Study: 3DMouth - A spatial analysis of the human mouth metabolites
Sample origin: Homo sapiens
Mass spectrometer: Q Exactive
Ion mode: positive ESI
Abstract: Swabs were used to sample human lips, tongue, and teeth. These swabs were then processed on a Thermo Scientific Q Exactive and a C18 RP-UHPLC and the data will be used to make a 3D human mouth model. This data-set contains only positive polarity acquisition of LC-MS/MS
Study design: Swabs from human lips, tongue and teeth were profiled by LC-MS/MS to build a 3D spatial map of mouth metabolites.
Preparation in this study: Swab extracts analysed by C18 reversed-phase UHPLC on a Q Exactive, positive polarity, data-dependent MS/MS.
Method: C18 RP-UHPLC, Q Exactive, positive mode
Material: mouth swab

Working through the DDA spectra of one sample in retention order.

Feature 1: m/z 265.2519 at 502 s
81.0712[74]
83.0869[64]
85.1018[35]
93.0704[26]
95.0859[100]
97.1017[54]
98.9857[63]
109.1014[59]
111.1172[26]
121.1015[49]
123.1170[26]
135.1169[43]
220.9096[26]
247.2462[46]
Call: Unknown.

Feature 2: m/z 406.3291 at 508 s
155.0703[9] <C8H11O3+>
173.0833[3]
360.2606[3]
360.2811[4]
360.3233[79] <C22H43NNaO+ loss of CH2O2>
361.3268[25]
362.3368[3]
389.1798[10]
390.1902[3]
406.3288[100] <C23H45NNaO3+ (precursor)>
Call: Ion C23H45NNaO3+, likely [M+Na]+ of C23H45NO3; structure open. Another ion of the same compound would help confirm this. Estimated probability 0.92.

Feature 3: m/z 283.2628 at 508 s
81.0705[59] <C6H9+>
83.0861[100] <C6H11+>
85.1017[62] <C6H13+>
95.0859[77] <C7H11+>
97.1016[96] <C7H13+>
107.0870[47] <C8H11+>
109.1015[45] <C8H13+>
121.1012[56] <C9H13+>
135.1169[63] <C10H15+>
149.1345[58]
233.8998[47]
247.2416[68] <C18H31+ loss of 2 H2O>
261.8945[46]
265.2525[41] <C18H33O+ loss of H2O>
Call: Composition C18H35O2+; not identified further. Estimated probability 1.00.

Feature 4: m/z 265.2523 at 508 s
81.0713[54] <C6H9+>
83.0869[34] <C6H11+>
85.1017[25] <C6H13+>
95.0860[72] <C7H11+>
97.1017[34] <C7H13+>
98.9847[39]
107.0860[19] <C8H11+>
109.1015[36] <C8H13+>
121.1014[24] <C9H13+>
123.1185[19]
135.1172[20] <C10H15+>
149.1347[23]
247.2416[39] <C18H31+ loss of H2O>
265.2520[100] <C18H33O+ (precursor)>
Call: Composition C18H33O+; not identified further. Estimated probability 1.00.

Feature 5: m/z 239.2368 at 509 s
79.0551[5] <C6H7+>
81.0704[61] <C6H9+>
83.0861[49] <C6H11+>
85.0660[9] <C5H9O+>
85.1017[48] <C6H13+>
89.0612[13]
95.0860[100] <C7H11+>
96.0905[7]
97.1017[32] <C7H13+>
109.1016[38] <C8H13+>
111.1185[9]
123.1186[15]
137.1345[11]
239.2384[5] <C16H31O+ (precursor)>
Call: Composition C16H31O+; not identified further. Class: Fatty Acyls. Estimated probability 1.00.

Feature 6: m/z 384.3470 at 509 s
81.0705[18] <C6H9+>
83.0861[24] <C6H11+>
95.0861[18] <C7H11+>
97.1016[27] <C7H13+>
109.1015[18] <C8H13+>
111.1171[14] <C8H15+>
114.0930[10]
121.1013[11] <C9H13+>
135.1169[17] <C10H15+>
149.1324[10] <C11H17+>
303.3049[20] <C22H39+ loss of CH7NO3>
321.3148[28] <C22H41O+ loss of CH5NO2>
338.3413[100] <C22H44NO+ loss of CH2O2>
339.3447[31]
Call: Ion C23H46NO3+, likely [M+H]+ of C23H45NO3; structure open. Estimated probability 0.96.
Possible structures for C23H45NO3 [M+H]+ (probability): 23-amino-23-oxotricosanoic acid, NC(=O)CCCCCCCCCCCCCCCCCCCCCC(=O)O 0.09; 2-amino-8-oxotricosanoic acid, CCCCCCCCCCCCCCCC(=O)CCCCCC(N)C(=O)O 0.05; not listed 0.86

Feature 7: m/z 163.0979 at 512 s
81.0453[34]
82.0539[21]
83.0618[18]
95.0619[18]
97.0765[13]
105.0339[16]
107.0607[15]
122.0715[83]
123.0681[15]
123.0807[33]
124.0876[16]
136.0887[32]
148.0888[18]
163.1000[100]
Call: Not annotated.

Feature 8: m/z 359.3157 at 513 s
81.0712[47] <C6H9+>
83.0861[40] <C6H11+>
85.1017[50] <C6H13+>
89.0611[24]
95.0860[91] <C7H11+>
97.1017[50] <C7H13+>
107.0717[17]
109.1015[55] <C8H13+>
111.1174[23] <C8H15+>
123.1173[22] <C9H15+>
163.0773[18]
267.2684[22] <C18H35O+ loss of C3H8O3>
341.3046[100] <C21H41O3+ loss of H2O>
342.3150[31]
Call: Level 3: C21H42O4 | [M+H]+ | MG 18:0 or isomer. The spectrum gives chain length, not branching or attachment site. Class: monoacylglycerol.

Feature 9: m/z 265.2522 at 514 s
81.0713[38] <C6H9+>
83.0861[28] <C6H11+>
85.1017[20] <C6H13+>
93.0714[10]
95.0860[54] <C7H11+>
97.1017[30] <C7H13+>
98.9846[30]
107.0869[14] <C8H11+>
109.1015[40] <C8H13+>
121.1013[23] <C9H13+>
123.1171[17] <C9H15+>
135.1169[20] <C10H15+>
247.2462[21]
265.2522[100] <C18H33O+ (precursor)>
Call: Composition C18H33O+; not identified further. Estimated probability 1.00.

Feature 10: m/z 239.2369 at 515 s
81.0704[53] <C6H9+>
83.0861[55] <C6H11+>
85.0662[12] <C5H9O+>
85.1018[50] <C6H13+>
89.0611[14]
95.0860[100] <C7H11+>
96.0903[10]
97.1016[36] <C7H13+>
109.1016[46] <C8H13+>
111.0931[5]
111.1186[11]
123.1184[14] <C9H15+>
133.0869[5]
198.2240[7]
Call: Composition C16H31O+; not identified further. Class: Fatty Acyls. Estimated probability 1.00.

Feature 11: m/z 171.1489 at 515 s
83.0498[13] <C5H7O+ loss of C4H12N2>
83.0869[15] <C6H11+ loss of C3H8N2O>
85.0774[9] <C4H9N2+ loss of C5H10O>
89.0714[68] <C3H9N2O+ loss of C6H10>
97.1023[6] <C7H13+ loss of C2H6N2O>
101.0602[15]
111.0444[32]
111.0920[19] <C6H11N2+ loss of C3H8O>
113.1076[47] <C6H13N2+ loss of C3H6O>
129.0547[23]
154.0996[6]
154.1338[28]
155.0704[30]
171.1490[100] <C9H19N2O+ (precursor)>
Call: Ion C9H19N2O+, likely [M+H]+ of C9H18N2O; structure open. Estimated probability 0.94.

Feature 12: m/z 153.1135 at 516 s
85.0765[10] <C4H9N2+ loss of C3H4N2>
95.0608[17] <C5H7N2+ loss of C2H6N2>
97.0765[9] <C5H9N2+ loss of C2H4N2>
98.0716[8] <C4H8N3+ loss of C3H5N>
109.0763[14] <C6H9N2+ loss of CH4N2>
110.0715[23] <C5H8N3+ loss of C2H5N>
111.0798[23]
111.0918[47] <C6H11N2+ loss of CH2N2>
112.0873[76] <C5H10N3+ loss of C2H3N>
113.1075[18] <C6H13N2+ loss of CN2>
114.1028[18] <C5H12N3+ loss of C2HN>
126.1026[9] <C6H12N3+ loss of HCN>
136.0868[20] <C7H10N3+ loss of NH3>
153.1133[100] <C7H13N4+ (precursor)>
Call: Composition C7H13N4+; not identified further. Estimated probability 1.00.

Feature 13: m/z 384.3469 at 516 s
81.0714[15]
83.0861[26] <C6H11+>
89.0610[19]
95.0870[26] <C7H11+>
97.1016[25] <C7H13+>
103.0769[22]
109.1026[23] <C8H13+>
111.1180[15] <C8H15+>
121.1030[15]
135.1186[18]
303.3097[20]
321.3149[25] <C22H41O+ loss of CH5NO2>
338.3419[100] <C22H44NO+ loss of CH2O2>
339.3440[31]
Call: Ion C23H46NO3+, likely [M+H]+ of C23H45NO3; structure open. Estimated probability 0.96.
Possible structures for C23H45NO3 [M+H]+ (probability): 23-amino-23-oxotricosanoic acid, NC(=O)CCCCCCCCCCCCCCCCCCCCCC(=O)O 0.09; 2-amino-8-oxotricosanoic acid, CCCCCCCCCCCCCCCC(=O)CCCCCC(N)C(=O)O 0.05; not listed 0.86

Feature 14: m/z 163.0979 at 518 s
81.0453[26] <C4H5N2+ loss of C4H6N2>
82.0531[19]
83.0617[16] <C4H7N2+ loss of C4H4N2>
95.0608[16] <C5H7N2+ loss of C3H4N2>
97.0776[12]
105.0338[14]
107.0607[12] <C6H7N2+ loss of C2H4N2>
122.0714[71] <C6H8N3+ loss of C2H3N>
123.0681[12] <C5H7N4+ loss of C3H4>
123.0807[31] <C6H9N3+•>
124.0874[16] <C6H10N3+ loss of C2HN>
136.0869[28] <C7H10N3+ loss of HCN>
148.0888[14]
163.0977[100] <C8H11N4+ (precursor)>
Call: Composition C8H11N4+; not identified further. Estimated probability 1.00.

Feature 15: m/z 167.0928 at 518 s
83.0609[11] <C4H7N2+ loss of C3H4N2O>
85.0766[10] <C4H9N2+ loss of C3H2N2O>
97.0764[10] <C5H9N2+ loss of C2H2N2O>
98.0716[9] <C4H8N3+ loss of C3H3NO>
109.0763[33] <C6H9N2+ loss of CH2N2O>
110.0717[9] <C5H8N3+ loss of C2H3NO>
111.0919[34] <C6H11N2+ loss of CN2O>
122.0714[10] <C6H8N3+ loss of CH3NO>
124.0870[31] <C6H10N3+ loss of HNCO>
125.0822[100] <C5H9N4+ loss of C2H2O>
126.0662[10] <C5H8N3O+ loss of C2H3N>
126.1027[13]
150.1024[24]
167.0925[19] <C7H11N4O+ (precursor)>
Call: Composition C7H11N4O+; not identified further. Class: Organonitrogen compounds. Estimated probability 0.92.

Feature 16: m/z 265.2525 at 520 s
81.0705[54] <C6H9+>
83.0870[33]
85.1027[19]
95.0860[73] <C7H11+>
97.1018[31] <C7H13+>
98.9846[41]
107.0860[19] <C8H11+>
109.1016[47] <C8H13+>
121.1016[26] <C9H13+>
123.1171[23] <C9H15+>
135.1169[23] <C10H15+>
149.1344[17]
247.2420[33] <C18H31+ loss of H2O>
265.2520[100] <C18H33O+ (precursor)>
Call: Composition C18H33O+; not identified further. Estimated probability 1.00.

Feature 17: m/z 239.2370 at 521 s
81.0705[63] <C6H9+>
83.0862[66] <C6H11+>
85.1017[53] <C6H13+>
89.0611[15]
95.0860[100] <C7H11+>
97.1016[39] <C7H13+>
109.1028[42]
110.0725[6]
111.0927[6]
111.1185[15]
112.0882[6]
123.1184[16] <C9H15+>
133.0876[12]
198.2236[7]
Call: Composition C16H31O+; not identified further. Class: Fatty Acyls. Estimated probability 1.00.

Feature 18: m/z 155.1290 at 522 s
85.0766[4] <C4H9N2+ loss of C3H6N2>
97.0764[9] <C5H9N2+ loss of C2H6N2>
98.0717[11] <C4H8N3+ loss of C3H7N>
98.0968[15] <C6H12N+ loss of CH3N3>
110.0716[43] <C5H8N3+ loss of C2H7N>
111.0919[15] <C6H11N2+ loss of CH4N2>
112.0873[18] <C5H10N3+ loss of C2H5N>
113.0963[4]
113.1075[9] <C6H13N2+ loss of CH2N2>
114.1028[39] <C5H12N3+ loss of C2H3N>
115.9642[3]
138.1024[7] <C7H12N3+ loss of NH3>
139.1247[6]
155.1290[100] <C7H15N4+ (precursor)>
Call: Composition C7H15N4+; not identified further. Estimated probability 0.99.

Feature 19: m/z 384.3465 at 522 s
81.0712[18] <C6H9+>
83.0861[39] <C6H11+>
89.0612[27]
95.0869[23] <C7H11+>
97.1019[33] <C7H13+>
103.0769[31]
109.1027[19]
111.1179[14] <C8H15+>
133.0871[10]
135.1178[10] <C10H15+>
303.3102[22]
321.3208[22]
338.3412[100] <C22H44NO+ loss of CH2O2>
339.3508[24]
Call: Ion C23H46NO3+, likely [M+H]+ of C23H45NO3; structure open. Estimated probability 0.94.
Possible structures for C23H45NO3 [M+H]+ (probability): 23-amino-23-oxotricosanoic acid, NC(=O)CCCCCCCCCCCCCCCCCCCCCC(=O)O 0.09; 2-amino-8-oxotricosanoic acid, CCCCCCCCCCCCCCCC(=O)CCCCCC(N)C(=O)O 0.05; not listed 0.86

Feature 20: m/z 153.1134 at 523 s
85.0766[10] <C4H9N2+ loss of C3H4N2>
95.0608[19] <C5H7N2+ loss of C2H6N2>
97.0765[10] <C5H9N2+ loss of C2H4N2>
98.0717[7] <C4H8N3+ loss of C3H5N>
109.0764[13] <C6H9N2+ loss of CH4N2>
110.0717[26] <C5H8N3+ loss of C2H5N>
111.0799[26]
111.0919[52] <C6H11N2+ loss of CH2N2>
112.0873[88] <C5H10N3+ loss of C2H3N>
113.1076[17] <C6H13N2+ loss of CN2>
114.1029[19] <C5H12N3+ loss of C2HN>
126.1027[8] <C6H12N3+ loss of HCN>
136.0869[22] <C7H10N3+ loss of NH3>
153.1134[100] <C7H13N4+ (precursor)>
Call: Composition C7H13N4+; not identified further. Estimated probability 1.00.

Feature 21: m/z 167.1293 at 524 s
83.0609[8] <C4H7N2+ loss of C4H8N2>
85.0766[10] <C4H9N2+ loss of C4H6N2>
97.0764[8] <C5H9N2+ loss of C3H6N2>
98.0718[8] <C4H8N3+ loss of C4H7N>
109.0764[26] <C6H9N2+ loss of C2H6N2>
110.0721[8] <C5H8N3+ loss of C3H7N>
111.0920[31] <C6H11N2+ loss of C2H4N2>
112.0876[7] <C5H10N3+ loss of C3H5N>
122.0715[8] <C6H8N3+ loss of C2H7N>
124.0871[20] <C6H10N3+ loss of C2H5N>
125.0824[100] <C5H9N4+ loss of C3H6>
126.1027[13] <C6H12N3+ loss of C2H3N>
150.1026[19] <C8H12N3+ loss of NH3>
167.1292[29] <C8H15N4+ (precursor)>
Call: Composition C8H15N4+; not identified further. Estimated probability 1.00.

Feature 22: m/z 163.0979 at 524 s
81.0453[29] <C4H5N2+ loss of C4H6N2>
82.0531[22]
83.0609[15] <C4H7N2+ loss of C4H4N2>
95.0618[19] <C5H7N2+ loss of C3H4N2>
97.0764[13] <C5H9N2+ loss of C3H2N2>
107.0607[12] <C6H7N2+ loss of C2H4N2>
121.0777[12]
122.0715[78] <C6H8N3+ loss of C2H3N>
123.0680[14] <C5H7N4+ loss of C3H4>
123.0807[31]
124.0873[18] <C6H10N3+ loss of C2HN>
136.0868[27] <C7H10N3+ loss of HCN>
148.0868[16]
163.0977[100] <C8H11N4+ (precursor)>
Call: Composition C8H11N4+; not identified further. Estimated probability 1.00.

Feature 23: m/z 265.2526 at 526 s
81.0705[74] <C6H9+>
83.0861[57] <C6H11+>
85.1026[30]
95.0860[88] <C7H11+>
97.1026[52] <C7H13+>
98.9846[61]
109.1016[61] <C8H13+>
111.1185[17]
121.1030[22]
123.1185[27]
135.1186[32]
149.1345[19]
247.2420[41] <C18H31+ loss of H2O>
265.2521[100] <C18H33O+ (precursor)>
Call: Composition C18H33O+; not identified further. Estimated probability 1.00.

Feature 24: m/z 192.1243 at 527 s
109.0763[35] <C6H9N2+ loss of C3H5N3>
110.0717[50] <C5H8N3+ loss of C4H6N2>
111.0802[19]
111.0920[34] <C6H11N2+ loss of C3H3N3>
112.0874[29] <C5H10N3+ loss of C4H4N2>
134.0714[21] <C7H8N3+ loss of C2H6N2>
135.0442[44]
136.0869[29] <C7H10N3+ loss of C2H4N2>
149.0841[31]
150.1046[39]
151.0978[71] <C7H11N4+ loss of C2H3N>
153.1134[25] <C7H13N4+ loss of C2HN>
175.0981[26] <C9H11N4+ loss of NH3>
192.1243[100] <C9H14N5+ (precursor)>
Call: Composition C9H14N5+; not identified further. Estimated probability 0.96.

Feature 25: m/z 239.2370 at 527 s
81.0705[46] <C6H9+>
83.0862[56] <C6H11+>
85.1017[60] <C6H13+>
89.0611[14]
95.0860[100] <C7H11+>
97.1017[50] <C7H13+>
105.0347[7]
109.1014[46] <C8H13+>
111.0933[13]
111.1173[24] <C8H15+>
112.0881[12]
123.1184[14] <C9H15+>
198.2242[13]
200.0950[11]
Call: Composition C16H31O+; not identified further. Class: Fatty Acyls. Estimated probability 1.00.

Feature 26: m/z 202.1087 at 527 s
110.0727[7] <C5H8N3+ loss of C5H4N2>
119.0619[7] <C7H7N2+ loss of C3H5N3>
120.0559[22] <C6H6N3+ loss of C4H6N2>
122.0729[8]
134.0714[13] <C7H8N3+ loss of C3H4N2>
135.0684[10]
136.0887[6]
161.0821[100] <C8H9N4+ loss of C2H3N>
162.0910[18] <C8H10N4+•>
162.9091[6]
163.0996[13] <C8H11N4+ loss of C2HN>
175.1003[12]
179.0928[20]
202.1116[43] <C10H12N5+ (precursor)>
Call: Composition C10H12N5+; not identified further. Estimated probability 0.99.

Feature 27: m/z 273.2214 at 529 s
88.0771[6]
95.0870[6] <C7H11+>
97.0662[5] <C6H9O+>
106.0878[5]
109.1028[6]
121.1026[5] <C9H13+>
123.1184[6]
149.1328[7] <C11H17+>
150.1047[5] <C10H14O+•>
189.1662[5]
201.1665[6]
256.2667[5]
257.2302[5]
273.2211[100] <C19H29O+ (precursor)>
Call: Composition C19H29O+; not identified further. Estimated probability 0.98.

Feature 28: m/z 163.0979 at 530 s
81.0453[32] <C4H5N2+ loss of C4H6N2>
82.0531[24]
83.0609[16] <C4H7N2+ loss of C4H4N2>
95.0619[15] <C5H7N2+ loss of C3H4N2>
97.0764[13] <C5H9N2+ loss of C3H2N2>
120.0557[10] <C6H6N3+ loss of C2H5N>
121.0776[11]
122.0714[76] <C6H8N3+ loss of C2H3N>
123.0680[13] <C5H7N4+ loss of C3H4>
123.0806[33] <C6H9N3+•>
124.0874[14] <C6H10N3+ loss of C2HN>
136.0887[24]
148.0887[17]
163.1000[100] <C8H11N4+ (precursor)>
Call: Composition C8H11N4+; not identified further. Estimated probability 1.00.

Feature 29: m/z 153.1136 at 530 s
83.0609[10] <C4H7N2+ loss of C3H6N2>
85.0766[13] <C4H9N2+ loss of C3H4N2>
95.0608[19] <C5H7N2+ loss of C2H6N2>
97.0764[12] <C5H9N2+ loss of C2H4N2>
109.0764[13] <C6H9N2+ loss of CH4N2>
110.0716[31] <C5H8N3+ loss of C2H5N>
111.0799[29]
111.0919[55] <C6H11N2+ loss of CH2N2>
112.0873[91] <C5H10N3+ loss of C2H3N>
113.1075[19] <C6H13N2+ loss of CN2>
114.1028[21] <C5H12N3+ loss of C2HN>
136.0869[23] <C7H10N3+ loss of NH3>
137.1072[8]
153.1133[100] <C7H13N4+ (precursor)>
Call: Composition C7H13N4+; not identified further. Estimated probability 1.00.

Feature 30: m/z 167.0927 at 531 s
83.0609[6] <C4H7N2+ loss of C3H4N2O>
85.0765[6] <C4H9N2+ loss of C3H2N2O>
97.0764[6] <C5H9N2+ loss of C2H2N2O>
98.0716[6] <C4H8N3+ loss of C3H3NO>
109.0763[18] <C6H9N2+ loss of CH2N2O>
111.0919[18] <C6H11N2+ loss of CN2O>
122.0714[7] <C6H8N3+ loss of CH3NO>
124.0871[21] <C6H10N3+ loss of HNCO>
125.0823[100] <C5H9N4+ loss of C2H2O>
126.0662[6] <C5H8N3O+ loss of C2H3N>
126.0863[6]
126.1026[8]
150.1024[15]
167.0924[17] <C7H11N4O+ (precursor)>
Call: Composition C7H11N4O+; not identified further. Class: Organonitrogen compounds. Estimated probability 0.98.

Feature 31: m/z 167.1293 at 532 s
83.0609[8] <C4H7N2+ loss of C4H8N2>
85.0765[9] <C4H9N2+ loss of C4H6N2>
97.0764[8] <C5H9N2+ loss of C3H6N2>
98.0716[7] <C4H8N3+ loss of C4H7N>
109.0763[25] <C6H9N2+ loss of C2H6N2>
110.0718[8] <C5H8N3+ loss of C3H7N>
111.0919[29] <C6H11N2+ loss of C2H4N2>
122.0714[8] <C6H8N3+ loss of C2H7N>
124.0871[17] <C6H10N3+ loss of C2H5N>
125.0823[100] <C5H9N4+ loss of C3H6>
126.0662[7]
126.1026[11] <C6H12N3+ loss of C2H3N>
150.1024[18] <C8H12N3+ loss of NH3>
167.1290[29] <C8H15N4+ (precursor)>
Call: Ion C8H15N4+, likely [M+H]+ of C8H14N4; structure open. Estimated probability 0.87.

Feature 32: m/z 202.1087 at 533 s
95.0608[7] <C5H7N2+>
107.0610[6] <C6H7N2+ loss of C4H5N3>
120.0573[18]
121.0639[6]
122.0717[10] <C6H8N3+ loss of C4H4N2>
134.0731[16]
135.0682[10]
136.0871[8] <C7H10N3+ loss of C3H2N2>
161.0821[100] <C8H9N4+ loss of C2H3N>
162.0911[15] <C8H10N4+•>
163.0998[10]
175.0978[10] <C9H11N4+ loss of HCN>
179.0927[15]
202.1086[40] <C10H12N5+ (precursor)>
Call: Composition C10H12N5+; not identified further. Estimated probability 0.99.

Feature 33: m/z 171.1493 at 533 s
83.0497[10] <C5H7O+ loss of C4H12N2>
83.0870[12] <C6H11+ loss of C3H8N2O>
89.0715[69] <C3H9N2O+ loss of C6H10>
98.0728[9]
101.0602[13]
111.0457[26]
111.0920[19] <C6H11N2+ loss of C3H8O>
112.0886[9]
113.1076[53] <C6H13N2+ loss of C3H6O>
126.1042[10]
129.0547[15]
154.1339[29]
155.0702[29]
171.1490[100] <C9H19N2O+ (precursor)>
Call: Ion C9H19N2O+, likely [M+H]+ of C9H18N2O; structure open. Estimated probability 0.93.
